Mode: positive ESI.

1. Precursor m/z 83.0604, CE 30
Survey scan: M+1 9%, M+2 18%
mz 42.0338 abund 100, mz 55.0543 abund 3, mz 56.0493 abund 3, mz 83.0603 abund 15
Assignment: Composition C4H7N2+; not identified further. (p = 0.99). Observed at 0.4 min.
Fragment ions: m/z 42.0338 C2H4N+ | m/z 83.0603 precursor

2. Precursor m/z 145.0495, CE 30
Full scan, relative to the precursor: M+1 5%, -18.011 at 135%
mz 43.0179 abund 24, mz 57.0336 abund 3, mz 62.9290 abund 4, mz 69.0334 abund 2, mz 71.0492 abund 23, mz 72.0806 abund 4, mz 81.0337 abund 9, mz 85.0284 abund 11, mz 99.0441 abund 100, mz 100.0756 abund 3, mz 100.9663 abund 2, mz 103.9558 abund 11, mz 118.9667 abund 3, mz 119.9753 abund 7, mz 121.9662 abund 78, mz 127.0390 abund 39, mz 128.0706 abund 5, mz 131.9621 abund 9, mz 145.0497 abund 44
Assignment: Composition C6H9O4+; not identified further. (p = 0.99). Observed at 0.4 min.
Fragment ions: m/z 43.0179 C2H3O+ | m/z 71.0492 C4H7O+ | m/z 81.0337 C5H5O+ | m/z 85.0284 C4H5O2+ | m/z 99.0441 C5H7O2+ | m/z 127.0390 C6H7O3+ | m/z 145.0497 precursor

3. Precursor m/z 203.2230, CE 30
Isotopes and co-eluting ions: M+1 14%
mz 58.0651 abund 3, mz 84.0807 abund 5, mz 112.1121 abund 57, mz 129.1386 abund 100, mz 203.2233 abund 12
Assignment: Neutral formula C10H26N4 ([M+H]+); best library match Spermine, SMILES NCCCNCCCCNCCCN. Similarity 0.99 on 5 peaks. Observed at 0.4 min.
Fragment ions: m/z 58.0651 C3H8N+ | m/z 84.0807 C5H10N+ | m/z 129.1386 C7H17N2+ (piece *CCCCNCCCN) | m/z 203.2233 precursor

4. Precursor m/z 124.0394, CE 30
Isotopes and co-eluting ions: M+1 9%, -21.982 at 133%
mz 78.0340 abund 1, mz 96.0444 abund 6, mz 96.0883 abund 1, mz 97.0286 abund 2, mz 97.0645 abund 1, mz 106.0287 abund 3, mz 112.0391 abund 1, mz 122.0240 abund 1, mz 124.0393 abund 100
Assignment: Likely formula C6H5NO2 ([M+H]+, ion C6H6NO2+). (p = 0.93). Observed at 0.5 min.
Fragment ions: m/z 78.0340 C5H4N+ | m/z 96.0444 C5H6NO+ | m/z 97.0286 C5H5O2+ | m/z 106.0287 C6H4NO+ | m/z 124.0393 precursor
Candidates for C6H5NO2 [M+H]+, with the chance of each: 6-oxo-1H-pyridine-3-carbaldehyde, O=Cc1ccc(=O)[nH]c1 (16%) | 1H-pyrrole-3,4-dicarbaldehyde, O=Cc1c[nH]cc1C=O (4%) | 2-oxo-1H-pyridine-3-carbaldehyde, O=Cc1ccc[nH]c1=O (4%) | nicotinic acid, O=C(O)c1cccnc1 (3%) | none of these (73%)

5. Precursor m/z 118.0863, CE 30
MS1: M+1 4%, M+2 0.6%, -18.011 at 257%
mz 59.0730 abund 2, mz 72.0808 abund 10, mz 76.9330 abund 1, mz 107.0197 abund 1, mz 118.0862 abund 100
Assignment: Composition C5H12NO2+; not identified further. Likely class: Carboxylic acids and derivatives. (p = 1.00). Observed at 0.5 min.
Fragment ions: m/z 72.0808 C4H10N+ | m/z 118.0862 precursor

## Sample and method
Organism or sample type: Lacticaseibacillus casei
Instrument: Thermo Orbitrap Exploris 120
Material: bacterial cells
Medium: MRS
Treatment: hydrogen peroxide oxidative stress
Genotype: wild type
Dose: 1.5 mM
Time: 2 hours
Method: positive ion mode, reversed phase
Title: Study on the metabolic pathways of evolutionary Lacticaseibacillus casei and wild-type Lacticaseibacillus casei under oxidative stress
